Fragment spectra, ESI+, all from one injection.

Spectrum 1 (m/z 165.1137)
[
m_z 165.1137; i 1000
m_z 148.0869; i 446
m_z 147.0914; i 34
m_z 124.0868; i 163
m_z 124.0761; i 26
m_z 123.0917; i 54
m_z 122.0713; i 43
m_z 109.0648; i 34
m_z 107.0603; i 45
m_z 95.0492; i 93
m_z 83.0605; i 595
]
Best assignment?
Composition C8H13N4+; not identified further. Retention 12.3 min.
Peaks:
- 83.0605 C4H7N2+ (C4H6N2 lost)
- 107.0603 C6H7N2+ (C2H6N2 lost)
- 122.0713 C6H8N3+ (C2H5N lost)
- 123.0917 C7H11N2+ (CH2N2 lost)
- 124.0868 C6H10N3+ (C2H3N lost)
- 148.0869 C8H10N3+ (NH3 lost)
- 165.1137 precursor

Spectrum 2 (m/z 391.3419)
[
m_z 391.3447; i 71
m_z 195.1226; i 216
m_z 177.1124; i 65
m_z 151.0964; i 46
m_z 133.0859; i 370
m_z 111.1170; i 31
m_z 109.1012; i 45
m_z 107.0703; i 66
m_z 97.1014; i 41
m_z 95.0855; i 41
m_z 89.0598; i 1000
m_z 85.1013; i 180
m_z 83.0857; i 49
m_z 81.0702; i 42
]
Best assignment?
Composition C22H47O5+; not identified further. Retention 11.4 min.
Peaks:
- 81.0702 C6H9+
- 83.0857 C6H11+
- 85.1013 C6H13+
- 95.0855 C7H11+
- 97.1014 C7H13+
- 107.0703 C4H11O3+
- 109.1012 C8H13+
- 151.0964 C6H15O4+
- 195.1226 C8H19O5+
- 391.3447 precursor

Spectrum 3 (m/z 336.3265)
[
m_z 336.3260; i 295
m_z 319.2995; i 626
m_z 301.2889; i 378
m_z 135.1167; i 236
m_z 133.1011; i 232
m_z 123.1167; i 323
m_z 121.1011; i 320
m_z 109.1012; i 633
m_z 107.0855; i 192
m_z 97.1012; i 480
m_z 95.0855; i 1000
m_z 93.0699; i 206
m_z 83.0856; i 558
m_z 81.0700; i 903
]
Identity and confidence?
Likely formula C22H41NO ([M+H]+, ion C22H42NO+). Retention 11.8 min.
Peaks:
- 81.0700 C6H9+
- 83.0856 C6H11+
- 93.0699 C7H9+
- 95.0855 C7H11+
- 97.1012 C7H13+
- 107.0855 C8H11+
- 109.1012 C8H13+
- 123.1167 C9H15+
- 135.1167 C10H15+
- 301.2889 C22H37+ (H2O + NH3 lost)
- 319.2995 C22H39O+ (NH3 lost)
- 336.3260 precursor

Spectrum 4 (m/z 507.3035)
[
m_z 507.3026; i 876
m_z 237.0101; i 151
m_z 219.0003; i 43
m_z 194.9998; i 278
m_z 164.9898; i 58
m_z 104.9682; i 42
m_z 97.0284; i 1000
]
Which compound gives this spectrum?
No annotation. Retention 12.7 min.

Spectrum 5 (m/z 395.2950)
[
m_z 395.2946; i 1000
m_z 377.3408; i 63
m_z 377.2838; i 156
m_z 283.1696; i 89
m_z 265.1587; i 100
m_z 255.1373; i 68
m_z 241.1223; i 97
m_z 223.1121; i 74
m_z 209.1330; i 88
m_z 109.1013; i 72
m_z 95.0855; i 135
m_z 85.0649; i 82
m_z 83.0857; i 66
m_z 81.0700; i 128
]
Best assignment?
Tentative composition C27H39O2+. Retention 11.4 min.
Peaks:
- 81.0700 C6H9+
- 83.0857 C6H11+
- 85.0649 C5H9O+
- 95.0855 C7H11+
- 109.1013 C8H13+
- 209.1330 C16H17+
- 223.1121 C16H15O+
- 241.1223 C16H17O2+
- 255.1373 C17H19O2+
- 265.1587 C19H21O+
- 283.1696 C19H23O2+
- 377.2838 C27H37O+ (H2O lost)
- 395.2946 precursor
Candidates, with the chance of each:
- Calcipotriol, C=C1C(=CC=C2CCCC3(C)C2CCC3C(C)C=CC(O)C2CC2)CC(O)CC1O as [M+H-H2O]+: 0.30
- C=C1CCC(O)CC1=CC=C1CCCC2(C)C(C(C)CC#CC(C)(C)O)=CCC12 as [M+H]+: 0.06
- CC(CC#CC(C)(C)O)C1=CCC2C3=CC=C4CC(O)CCC4(C)C3CCC12C as [M+H]+: 0.06
- CCOC(=O)C(C)=CC=CC=C(C)C=CC=C(C)C=CC1=C(C)CCCC1(C)C as [M+H]+: 0.03
- none of these: 0.55

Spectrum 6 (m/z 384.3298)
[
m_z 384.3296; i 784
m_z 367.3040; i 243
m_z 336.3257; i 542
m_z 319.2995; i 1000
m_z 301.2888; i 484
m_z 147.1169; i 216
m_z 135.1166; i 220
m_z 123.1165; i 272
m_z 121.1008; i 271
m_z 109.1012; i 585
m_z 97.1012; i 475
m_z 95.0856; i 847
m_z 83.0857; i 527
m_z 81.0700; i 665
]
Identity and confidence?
Likely formula C23H45NOS ([M+H]+, ion C23H46NOS+). Retention 12.0 min.
Peaks:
- 81.0700 C6H9+
- 83.0857 C6H11+
- 95.0856 C7H11+
- 97.1012 C7H13+
- 109.1012 C8H13+
- 123.1165 C9H15+
- 135.1166 C10H15+
- 147.1169 C11H15+
- 301.2888 C22H37+ (CH9NOS lost)
- 319.2995 C22H39O+ (CH7NS lost)
- 336.3257 C22H42NO+ (CH4S lost)
- 367.3040 C23H43OS+ (NH3 lost)
- 384.3296 precursor

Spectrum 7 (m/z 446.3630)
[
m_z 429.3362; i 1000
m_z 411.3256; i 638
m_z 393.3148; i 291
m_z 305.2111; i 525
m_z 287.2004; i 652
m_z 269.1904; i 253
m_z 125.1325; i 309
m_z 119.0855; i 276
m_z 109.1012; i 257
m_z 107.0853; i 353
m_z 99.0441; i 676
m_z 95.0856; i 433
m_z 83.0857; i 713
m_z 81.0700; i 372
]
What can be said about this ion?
Composition C28H48NO3+; not identified further. Retention 11.8 min.
Peaks:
- 81.0700 C6H9+
- 83.0857 C6H11+
- 95.0856 C7H11+
- 99.0441 C5H7O2+
- 107.0853 C8H11+
- 109.1012 C8H13+
- 119.0855 C9H11+
- 125.1325 C9H17+
- 287.2004 C19H27O2+
- 305.2111 C19H29O3+
- 393.3148 C28H41O+ (2 H2O + NH3 lost)
- 411.3256 C28H43O2+ (H2O + NH3 lost)
- 429.3362 C28H45O3+ (NH3 lost)

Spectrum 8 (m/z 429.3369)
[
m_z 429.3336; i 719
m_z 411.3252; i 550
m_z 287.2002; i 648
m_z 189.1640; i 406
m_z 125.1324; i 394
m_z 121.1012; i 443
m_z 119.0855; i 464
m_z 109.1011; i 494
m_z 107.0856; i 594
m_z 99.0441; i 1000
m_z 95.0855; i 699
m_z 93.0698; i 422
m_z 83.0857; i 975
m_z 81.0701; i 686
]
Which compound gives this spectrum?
Unassigned. Retention 11.8 min.

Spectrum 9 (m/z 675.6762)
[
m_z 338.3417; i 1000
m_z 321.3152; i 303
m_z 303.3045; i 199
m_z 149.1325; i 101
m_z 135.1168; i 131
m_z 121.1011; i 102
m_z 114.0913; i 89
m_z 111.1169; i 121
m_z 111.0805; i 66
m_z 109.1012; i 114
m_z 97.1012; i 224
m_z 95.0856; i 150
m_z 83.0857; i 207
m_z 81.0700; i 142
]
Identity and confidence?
Composition C44H87N2O2+; not identified further. Retention 12.5 min.
Peaks:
- 81.0700 C6H9+
- 83.0857 C6H11+
- 95.0856 C7H11+
- 97.1012 C7H13+
- 109.1012 C8H13+
- 111.0805 C7H11O+
- 111.1169 C8H15+
- 114.0913 C6H12NO+
- 135.1168 C10H15+
- 149.1325 C11H17+
- 303.3045 C22H39+
- 321.3152 C22H41O+
- 338.3417 C22H44NO+

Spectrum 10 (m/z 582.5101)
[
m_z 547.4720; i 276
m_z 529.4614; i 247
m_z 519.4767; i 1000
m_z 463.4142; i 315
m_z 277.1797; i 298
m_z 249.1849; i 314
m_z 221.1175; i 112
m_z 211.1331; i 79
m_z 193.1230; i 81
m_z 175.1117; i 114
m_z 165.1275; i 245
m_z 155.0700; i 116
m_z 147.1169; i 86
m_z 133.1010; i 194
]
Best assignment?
Likely formula C35H64O5 ([M+NH4]+, ion C35H68NO5+). Retention 12.3 min.
Peaks:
- 147.1169 C11H15+
- 155.0700 C8H11O3+
- 165.1275 C11H17O+
- 175.1117 C12H15O+
- 193.1230 C12H17O2+
- 211.1331 C12H19O3+
- 221.1175 C13H17O3+
- 249.1849 C16H25O2+
- 277.1797 C17H25O3+
- 463.4142 C30H55O3+
- 519.4767 C34H63O3+ (CH5NO2 lost)
- 529.4614 C35H61O3+ (2 H2O + NH3 lost)
- 547.4720 C35H63O4+ (H2O + NH3 lost)

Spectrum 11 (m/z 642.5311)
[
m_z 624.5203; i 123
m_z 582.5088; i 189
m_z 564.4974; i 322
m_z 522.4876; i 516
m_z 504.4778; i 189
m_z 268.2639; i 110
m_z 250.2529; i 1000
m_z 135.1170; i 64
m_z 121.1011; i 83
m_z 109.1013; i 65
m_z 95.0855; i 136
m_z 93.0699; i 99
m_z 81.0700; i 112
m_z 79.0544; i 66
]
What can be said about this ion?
Likely formula C37H71NO7 ([M+H]+, ion C37H72NO7+). Retention 12.1 min.
Peaks:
- 79.0544 C6H7+
- 81.0700 C6H9+
- 93.0699 C7H9+
- 95.0855 C7H11+
- 109.1013 C8H13+
- 135.1170 C10H15+
- 250.2529 C17H32N+
- 268.2639 C17H34NO+
- 504.4778 C33H62NO2+
- 522.4876 C33H64NO3+
- 564.4974 C35H66NO4+ (C2H6O3 lost)
- 582.5088 C35H68NO5+ (C2H4O2 lost)
- 624.5203 C37H70NO6+ (H2O lost)

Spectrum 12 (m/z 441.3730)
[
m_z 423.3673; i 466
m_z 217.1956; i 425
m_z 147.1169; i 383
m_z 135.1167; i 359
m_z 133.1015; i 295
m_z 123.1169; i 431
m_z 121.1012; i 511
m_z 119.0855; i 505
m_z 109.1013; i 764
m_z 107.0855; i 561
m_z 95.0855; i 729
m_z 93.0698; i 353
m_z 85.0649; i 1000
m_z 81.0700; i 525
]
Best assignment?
Composition C30H49O2+; not identified further. Retention 11.6 min.
Peaks:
- 81.0700 C6H9+
- 85.0649 C5H9O+
- 93.0698 C7H9+
- 95.0855 C7H11+
- 107.0855 C8H11+
- 109.1013 C8H13+
- 119.0855 C9H11+
- 123.1169 C9H15+
- 135.1167 C10H15+
- 147.1169 C11H15+
- 217.1956 C16H25+

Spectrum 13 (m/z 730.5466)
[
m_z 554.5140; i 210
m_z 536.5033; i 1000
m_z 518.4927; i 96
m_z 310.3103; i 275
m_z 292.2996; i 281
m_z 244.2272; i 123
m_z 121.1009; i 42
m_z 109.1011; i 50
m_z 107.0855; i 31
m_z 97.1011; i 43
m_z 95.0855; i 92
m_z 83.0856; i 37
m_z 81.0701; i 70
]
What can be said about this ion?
Likely formula C40H75NO10 ([M+H]+, ion C40H76NO10+). Class: Sphingolipids. Retention 12.1 min.
Peaks:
- 81.0701 C6H9+
- 95.0855 C7H11+
- 97.1011 C7H13+
- 109.1011 C8H13+
- 244.2272 C14H30NO2+
- 292.2996 C20H38N+
- 310.3103 C20H40NO+
- 518.4927 C34H64NO2+
- 536.5033 C34H66NO3+
- 554.5140 C34H68NO4+
Candidates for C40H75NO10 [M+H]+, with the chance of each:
- CCCCCCC=CCCCCCCCCCC(O)C(COC1OC(C(=O)O)C(O)C(O)C1O)NC(=O)C(O)CCCCCCCCCCCC: 0.45
- none of these: 0.55

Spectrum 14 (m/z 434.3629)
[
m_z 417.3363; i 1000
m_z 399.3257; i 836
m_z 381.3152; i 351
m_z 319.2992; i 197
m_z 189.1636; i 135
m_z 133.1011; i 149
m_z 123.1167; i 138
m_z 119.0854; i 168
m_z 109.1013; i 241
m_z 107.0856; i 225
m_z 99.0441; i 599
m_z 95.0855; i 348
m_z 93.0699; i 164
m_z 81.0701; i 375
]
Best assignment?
Composition C27H48NO3+; not identified further. Retention 11.8 min.
Peaks:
- 81.0701 C6H9+
- 93.0699 C7H9+
- 95.0855 C7H11+
- 99.0441 C5H7O2+
- 107.0856 C8H11+
- 109.1013 C8H13+
- 119.0854 C9H11+
- 123.1167 C9H15+
- 189.1636 C14H21+
- 319.2992 C22H39O+
- 381.3152 C27H41O+ (2 H2O + NH3 lost)
- 399.3257 C27H43O2+ (H2O + NH3 lost)
- 417.3363 C27H45O3+ (NH3 lost)

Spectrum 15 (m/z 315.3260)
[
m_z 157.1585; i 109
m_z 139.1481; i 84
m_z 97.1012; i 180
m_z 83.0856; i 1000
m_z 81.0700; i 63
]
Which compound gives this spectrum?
Likely formula C20H42O2 ([M+H]+, ion C20H43O2+). Retention 11.8 min.
Peaks:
- 81.0700 C6H9+
- 83.0856 C6H11+
- 97.1012 C7H13+
- 139.1481 C10H19+
- 157.1585 C10H21O+

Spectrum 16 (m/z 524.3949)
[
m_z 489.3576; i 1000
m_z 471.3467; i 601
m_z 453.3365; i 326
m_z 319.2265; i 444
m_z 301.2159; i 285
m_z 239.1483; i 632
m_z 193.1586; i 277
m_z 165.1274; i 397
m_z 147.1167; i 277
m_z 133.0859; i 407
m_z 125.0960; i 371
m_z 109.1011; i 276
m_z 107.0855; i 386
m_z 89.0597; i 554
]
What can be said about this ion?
Tentative composition C30H54NO6+. Retention 11.5 min.
Peaks:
- 107.0855 C8H11+
- 109.1011 C8H13+
- 125.0960 C8H13O+
- 147.1167 C11H15+
- 165.1274 C11H17O+
- 193.1586 C13H21O+
- 239.1483 C10H23O6+
- 319.2265 C20H31O3+
- 453.3365 C30H45O3+ (H9NO3 lost)
- 471.3467 C30H47O4+ (2 H2O + NH3 lost)
- 489.3576 C30H49O5+ (H2O + NH3 lost)

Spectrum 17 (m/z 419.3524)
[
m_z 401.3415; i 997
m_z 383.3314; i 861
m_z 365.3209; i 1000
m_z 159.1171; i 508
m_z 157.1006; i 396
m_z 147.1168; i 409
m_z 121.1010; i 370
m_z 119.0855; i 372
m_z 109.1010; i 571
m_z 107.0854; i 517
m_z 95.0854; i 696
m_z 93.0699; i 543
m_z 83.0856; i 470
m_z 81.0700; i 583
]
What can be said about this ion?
Likely formula C27H46O3 ([M+H]+, ion C27H47O3+). Class: Steroids and steroid derivatives. Retention 11.8 min.
Peaks:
- 81.0700 C6H9+
- 83.0856 C6H11+
- 93.0699 C7H9+
- 95.0854 C7H11+
- 107.0854 C8H11+
- 109.1010 C8H13+
- 119.0855 C9H11+
- 147.1168 C11H15+
- 157.1006 C12H13+
- 159.1171 C12H15+
- 365.3209 C27H41+ (3 H2O lost)
- 383.3314 C27H43O+ (2 H2O lost)
- 401.3415 C27H45O2+ (H2O lost)

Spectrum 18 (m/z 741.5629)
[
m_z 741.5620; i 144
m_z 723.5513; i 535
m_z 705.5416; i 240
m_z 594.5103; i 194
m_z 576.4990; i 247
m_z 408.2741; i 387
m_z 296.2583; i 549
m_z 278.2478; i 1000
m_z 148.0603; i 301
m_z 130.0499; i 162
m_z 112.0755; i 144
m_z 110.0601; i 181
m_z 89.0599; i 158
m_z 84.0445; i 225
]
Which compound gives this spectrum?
Tentative composition C41H77N2O9+. Retention 12.0 min.
Peaks:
- 84.0445 C4H6NO+
- 110.0601 C6H8NO+
- 112.0755 C6H10NO+
- 130.0499 C5H8NO3+
- 148.0603 C5H10NO4+
- 278.2478 C18H32NO+
- 296.2583 C18H34NO2+
- 408.2741 C23H38NO5+
- 576.4990 C36H66NO4+
- 594.5103 C36H68NO5+
- 705.5416 C41H73N2O7+ (2 H2O lost)
- 723.5513 C41H75N2O8+ (H2O lost)
- 741.5620 precursor

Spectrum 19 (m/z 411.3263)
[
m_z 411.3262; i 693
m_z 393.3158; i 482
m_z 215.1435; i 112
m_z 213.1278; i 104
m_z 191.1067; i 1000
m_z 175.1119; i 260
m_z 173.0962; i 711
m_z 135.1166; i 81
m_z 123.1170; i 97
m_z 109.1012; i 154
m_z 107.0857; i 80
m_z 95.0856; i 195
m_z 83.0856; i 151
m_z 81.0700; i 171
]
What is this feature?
Composition C28H43O2+; not identified further. Retention 11.8 min.
Peaks:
- 81.0700 C6H9+
- 83.0856 C6H11+
- 95.0856 C7H11+
- 107.0857 C8H11+
- 109.1012 C8H13+
- 123.1170 C9H15+
- 135.1166 C10H15+
- 173.0962 C12H13O+
- 175.1119 C12H15O+
- 191.1067 C12H15O2+
- 213.1278 C15H17O+
- 215.1435 C15H19O+
- 393.3158 C28H41O+ (H2O lost)
- 411.3262 precursor

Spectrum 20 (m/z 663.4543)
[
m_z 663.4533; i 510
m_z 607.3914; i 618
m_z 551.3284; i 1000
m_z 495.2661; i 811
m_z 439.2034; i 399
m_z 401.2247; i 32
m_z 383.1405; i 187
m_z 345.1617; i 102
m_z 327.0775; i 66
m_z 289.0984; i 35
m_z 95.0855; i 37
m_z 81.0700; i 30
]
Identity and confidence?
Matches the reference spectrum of Tris(2,4-di-tert-butylphenyl)phosphate. Formula C42H63O4P, ion [M+H]+, structure CC(C)(C)c1ccc(OP(=O)(Oc2ccc(C(C)(C)C)cc2C(C)(C)C)Oc2ccc(C(C)(C)C)cc2C(C)(C)C)c(C(C)(C)C)c1. Retention 12.2 min.
Peaks:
- 383.1405 C22H24O4P+
- 439.2034 C26H32O4P+
- 495.2661 C30H40O4P+
- 551.3284 C34H48O4P+
- 607.3914 C38H56O4P+ (C4H8 lost)
- 663.4533 precursor

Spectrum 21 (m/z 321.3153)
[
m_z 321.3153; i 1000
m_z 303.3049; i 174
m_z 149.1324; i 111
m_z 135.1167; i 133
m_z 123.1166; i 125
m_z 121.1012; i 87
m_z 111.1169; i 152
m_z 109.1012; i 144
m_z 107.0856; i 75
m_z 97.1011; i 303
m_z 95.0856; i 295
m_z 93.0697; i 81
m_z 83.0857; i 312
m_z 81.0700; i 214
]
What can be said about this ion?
Composition C22H41O+; not identified further. May be an in-source fragment. Retention 12.5 min.
Peaks:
- 81.0700 C6H9+
- 83.0857 C6H11+
- 93.0697 C7H9+
- 95.0856 C7H11+
- 97.1011 C7H13+
- 107.0856 C8H11+
- 109.1012 C8H13+
- 111.1169 C8H15+
- 123.1166 C9H15+
- 135.1167 C10H15+
- 149.1324 C11H17+
- 303.3049 C22H39+ (H2O lost)
- 321.3153 precursor

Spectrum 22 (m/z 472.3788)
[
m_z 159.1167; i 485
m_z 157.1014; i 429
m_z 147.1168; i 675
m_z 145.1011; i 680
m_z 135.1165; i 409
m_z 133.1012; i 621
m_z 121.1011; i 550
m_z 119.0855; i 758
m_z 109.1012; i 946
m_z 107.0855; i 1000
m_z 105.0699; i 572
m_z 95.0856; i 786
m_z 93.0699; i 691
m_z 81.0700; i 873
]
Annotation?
Composition C30H50NO3+; not identified further. Retention 11.4 min.
Peaks:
- 81.0700 C6H9+
- 93.0699 C7H9+
- 95.0856 C7H11+
- 105.0699 C8H9+
- 107.0855 C8H11+
- 109.1012 C8H13+
- 119.0855 C9H11+
- 135.1165 C10H15+
- 145.1011 C11H13+
- 147.1168 C11H15+
- 157.1014 C12H13+
- 159.1167 C12H15+

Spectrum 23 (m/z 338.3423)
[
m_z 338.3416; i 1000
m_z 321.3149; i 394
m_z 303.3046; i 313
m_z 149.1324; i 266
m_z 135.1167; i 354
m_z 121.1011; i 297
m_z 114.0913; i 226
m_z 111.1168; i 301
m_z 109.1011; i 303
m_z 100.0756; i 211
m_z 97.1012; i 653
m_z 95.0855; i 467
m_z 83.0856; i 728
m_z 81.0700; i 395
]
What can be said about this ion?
Composition C22H44NO+; not identified further. May be an in-source fragment. Retention 12.4 min.
Peaks:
- 81.0700 C6H9+
- 83.0856 C6H11+
- 95.0855 C7H11+
- 97.1012 C7H13+
- 100.0756 C5H10NO+
- 109.1011 C8H13+
- 111.1168 C8H15+
- 114.0913 C6H12NO+
- 135.1167 C10H15+
- 149.1324 C11H17+
- 303.3046 C22H39+ (H2O + NH3 lost)
- 321.3149 C22H41O+ (NH3 lost)
- 338.3416 precursor

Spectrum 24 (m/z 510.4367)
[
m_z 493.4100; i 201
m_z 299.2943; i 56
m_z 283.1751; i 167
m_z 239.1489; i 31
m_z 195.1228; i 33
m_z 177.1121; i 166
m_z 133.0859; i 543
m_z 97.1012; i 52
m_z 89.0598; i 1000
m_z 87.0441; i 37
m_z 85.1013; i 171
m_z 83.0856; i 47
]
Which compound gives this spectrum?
Likely formula C27H56O7 ([M+NH4]+, ion C27H60NO7+). Retention 11.6 min.
Peaks:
- 83.0856 C6H11+
- 85.1013 C6H13+
- 97.1012 C7H13+
- 283.1751 C12H27O7+
- 493.4100 C27H57O7+ (NH3 lost)
Candidates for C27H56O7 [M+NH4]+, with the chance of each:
- CCCCCCCCCCCCCCCOCCOCCOCCOCCOCCOCCO: 0.50
- none of these: 0.50

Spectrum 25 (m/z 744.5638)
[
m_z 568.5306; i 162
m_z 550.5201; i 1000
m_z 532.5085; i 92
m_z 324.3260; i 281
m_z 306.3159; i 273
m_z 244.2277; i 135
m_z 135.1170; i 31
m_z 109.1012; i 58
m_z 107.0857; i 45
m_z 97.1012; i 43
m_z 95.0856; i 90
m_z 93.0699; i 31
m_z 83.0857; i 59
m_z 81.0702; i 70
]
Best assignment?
Likely formula C41H77NO10 ([M+H]+, ion C41H78NO10+). Retention 12.7 min.
Peaks:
- 81.0702 C6H9+
- 83.0857 C6H11+
- 95.0856 C7H11+
- 97.1012 C7H13+
- 107.0857 C8H11+
- 109.1012 C8H13+
- 244.2277 C14H30NO2+
- 306.3159 C21H40N+
- 324.3260 C21H42NO+
- 532.5085 C35H66NO2+
- 550.5201 C35H68NO3+
- 568.5306 C35H70NO4+
Candidates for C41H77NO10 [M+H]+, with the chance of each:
- CCCCCCCCCCCCC(O)C(=O)NC(COC1OC(C(=O)O)C(O)C(O)C1O)C(O)CCCCCCCCCC1CC1CCCCCC: 0.50
- none of these: 0.50

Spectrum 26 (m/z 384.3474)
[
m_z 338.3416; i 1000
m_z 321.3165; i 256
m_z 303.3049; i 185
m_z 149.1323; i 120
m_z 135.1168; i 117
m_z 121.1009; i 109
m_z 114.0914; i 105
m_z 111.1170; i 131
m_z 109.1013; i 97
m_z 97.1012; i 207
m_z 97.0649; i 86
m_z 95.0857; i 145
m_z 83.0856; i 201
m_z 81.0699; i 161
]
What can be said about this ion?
Likely formula C23H45NO3 ([M+H]+, ion C23H46NO3+). Retention 11.5 min.
Peaks:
- 81.0699 C6H9+
- 83.0856 C6H11+
- 95.0857 C7H11+
- 97.0649 C6H9O+
- 97.1012 C7H13+
- 109.1013 C8H13+
- 111.1170 C8H15+
- 114.0914 C6H12NO+
- 135.1168 C10H15+
- 149.1323 C11H17+
- 303.3049 C22H39+ (CH7NO3 lost)
- 338.3416 C22H44NO+ (CH2O2 lost)
Candidates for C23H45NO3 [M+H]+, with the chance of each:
- 23-amino-23-oxotricosanoic acid, NC(=O)CCCCCCCCCCCCCCCCCCCCCC(=O)O: 0.14
- none of these: 0.86

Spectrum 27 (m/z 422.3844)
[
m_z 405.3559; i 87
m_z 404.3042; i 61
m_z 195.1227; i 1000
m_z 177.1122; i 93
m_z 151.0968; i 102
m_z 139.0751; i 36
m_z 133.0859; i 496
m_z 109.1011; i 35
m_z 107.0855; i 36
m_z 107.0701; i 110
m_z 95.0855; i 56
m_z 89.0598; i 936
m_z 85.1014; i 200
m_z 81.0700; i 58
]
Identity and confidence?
Likely formula C23H48O5 ([M+NH4]+, ion C23H52NO5+). Retention 11.6 min.
Peaks:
- 81.0700 C6H9+
- 85.1014 C6H13+
- 95.0855 C7H11+
- 107.0701 C4H11O3+
- 151.0968 C6H15O4+
- 195.1227 C8H19O5+
Candidates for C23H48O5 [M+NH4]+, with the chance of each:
- 2-[2-[2-(2-pentadecoxyethoxy)ethoxy]ethoxy]ethanol, CCCCCCCCCCCCCCCOCCOCCOCCOCCO: 0.52
- none of these: 0.48

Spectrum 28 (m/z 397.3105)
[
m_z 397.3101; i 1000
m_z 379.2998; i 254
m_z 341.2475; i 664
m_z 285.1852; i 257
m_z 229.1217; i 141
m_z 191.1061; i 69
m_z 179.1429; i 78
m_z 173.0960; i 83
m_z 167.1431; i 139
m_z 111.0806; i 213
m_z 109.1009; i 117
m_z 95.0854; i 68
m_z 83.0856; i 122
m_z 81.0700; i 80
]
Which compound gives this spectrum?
Tentative composition C27H41O2+. Retention 11.9 min.
Peaks:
- 81.0700 C6H9+
- 83.0856 C6H11+
- 95.0854 C7H11+
- 109.1009 C8H13+
- 111.0806 C7H11O+
- 167.1431 C11H19O+
- 173.0960 C12H13O+
- 179.1429 C12H19O+
- 191.1061 C12H15O2+
- 229.1217 C15H17O2+
- 285.1852 C19H25O2+
- 341.2475 C23H33O2+ (C4H8 lost)
- 379.2998 C27H39O+ (H2O lost)
- 397.3101 precursor

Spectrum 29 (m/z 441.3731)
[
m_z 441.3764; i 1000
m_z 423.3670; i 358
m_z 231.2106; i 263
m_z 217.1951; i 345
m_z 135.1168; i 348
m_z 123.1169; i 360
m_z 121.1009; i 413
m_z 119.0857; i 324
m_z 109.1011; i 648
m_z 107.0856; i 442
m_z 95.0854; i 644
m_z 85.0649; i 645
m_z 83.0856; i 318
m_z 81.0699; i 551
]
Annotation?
Not annotated. Retention 12.2 min.

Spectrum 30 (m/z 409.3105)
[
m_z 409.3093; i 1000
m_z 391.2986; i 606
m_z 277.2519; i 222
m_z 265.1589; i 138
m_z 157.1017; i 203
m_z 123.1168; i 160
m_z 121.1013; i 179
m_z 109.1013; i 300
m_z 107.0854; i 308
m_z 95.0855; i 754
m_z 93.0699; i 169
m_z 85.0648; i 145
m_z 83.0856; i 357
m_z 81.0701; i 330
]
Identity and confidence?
Composition C28H41O2+; not identified further. Class: Steroids and steroid derivatives. Retention 11.6 min.
Peaks:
- 81.0701 C6H9+
- 83.0856 C6H11+
- 85.0648 C5H9O+
- 93.0699 C7H9+
- 95.0855 C7H11+
- 107.0854 C8H11+
- 109.1013 C8H13+
- 123.1168 C9H15+
- 157.1017 C12H13+
- 265.1589 C19H21O+
- 277.2519 C19H33O+
- 391.2986 C28H39O+ (H2O lost)
- 409.3093 precursor

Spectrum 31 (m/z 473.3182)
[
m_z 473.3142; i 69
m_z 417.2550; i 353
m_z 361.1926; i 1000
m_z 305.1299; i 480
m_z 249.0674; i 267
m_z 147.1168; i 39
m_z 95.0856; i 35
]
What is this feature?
Likely formula C29H45O3P ([M+H]+, ion C29H46O3P+). Class: Benzene and substituted derivatives. Retention 11.9 min.
Peaks:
- 249.0674 C13H14O3P+
- 305.1299 C17H22O3P+
- 361.1926 C21H30O3P+
- 417.2550 C25H38O3P+ (C4H8 lost)
- 473.3142 precursor
Candidates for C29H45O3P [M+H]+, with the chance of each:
- CC(C)(C)c1ccc(OP(C)(=O)Oc2ccc(C(C)(C)C)cc2C(C)(C)C)c(C(C)(C)C)c1: 0.25
- bis(2,4-ditert-butylphenyl) methyl phosphite, COP(Oc1ccc(C(C)(C)C)cc1C(C)(C)C)Oc1ccc(C(C)(C)C)cc1C(C)(C)C: 0.14
- Cc1cc(C(C)(C)C)c(OP(O)Oc2ccc(C(C)(C)C)cc2C(C)(C)C)c(C(C)(C)C)c1: 0.11
- none of these: 0.50

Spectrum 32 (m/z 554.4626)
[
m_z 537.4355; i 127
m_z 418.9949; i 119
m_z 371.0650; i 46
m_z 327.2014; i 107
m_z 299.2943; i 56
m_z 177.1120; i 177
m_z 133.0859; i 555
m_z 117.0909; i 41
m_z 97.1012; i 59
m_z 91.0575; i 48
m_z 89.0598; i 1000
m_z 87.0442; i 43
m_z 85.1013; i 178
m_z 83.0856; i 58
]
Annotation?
Likely formula C29H60O8 ([M+NH4]+, ion C29H64NO8+). Retention 11.6 min.
Peaks:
- 83.0856 C6H11+
- 85.1013 C6H13+
- 87.0442 C4H7O2+
- 97.1012 C7H13+
- 117.0909 C6H13O2+
- 299.2943 C19H39O2+
- 327.2014 C14H31O8+
- 537.4355 C29H61O8+ (NH3 lost)
Candidates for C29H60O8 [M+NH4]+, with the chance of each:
- CCCCCCCCCCCCCCCOCCOCCOCCOCCOCCOCCOCCO: 0.48
- none of these: 0.52

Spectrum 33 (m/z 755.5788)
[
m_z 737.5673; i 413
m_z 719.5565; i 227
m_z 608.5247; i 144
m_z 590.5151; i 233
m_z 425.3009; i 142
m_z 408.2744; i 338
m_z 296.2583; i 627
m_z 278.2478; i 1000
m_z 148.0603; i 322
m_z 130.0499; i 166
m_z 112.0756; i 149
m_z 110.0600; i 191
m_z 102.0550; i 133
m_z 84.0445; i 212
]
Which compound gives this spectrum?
Best formula C42H78N2O9 as [M+H]+; not identified further. Retention 12.6 min.
Peaks:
- 84.0445 C4H6NO+
- 102.0550 C4H8NO2+
- 110.0600 C6H8NO+
- 112.0756 C6H10NO+
- 130.0499 C5H8NO3+
- 148.0603 C5H10NO4+
- 278.2478 C18H32NO+
- 296.2583 C18H34NO2+
- 408.2744 C23H38NO5+
- 425.3009 C23H41N2O5+
- 590.5151 C37H68NO4+
- 608.5247 C37H70NO5+
- 719.5565 C42H75N2O7+ (2 H2O lost)
- 737.5673 C42H77N2O8+ (H2O lost)

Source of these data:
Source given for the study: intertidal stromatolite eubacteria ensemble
Mass spectrometer: Q Exactive
Preparation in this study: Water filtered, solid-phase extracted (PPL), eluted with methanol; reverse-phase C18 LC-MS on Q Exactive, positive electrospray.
Setting: stromatolite barrage pool
Extract: methanol (100%)
Site: S8
Material: pool water (dissolved organic matter)
Method: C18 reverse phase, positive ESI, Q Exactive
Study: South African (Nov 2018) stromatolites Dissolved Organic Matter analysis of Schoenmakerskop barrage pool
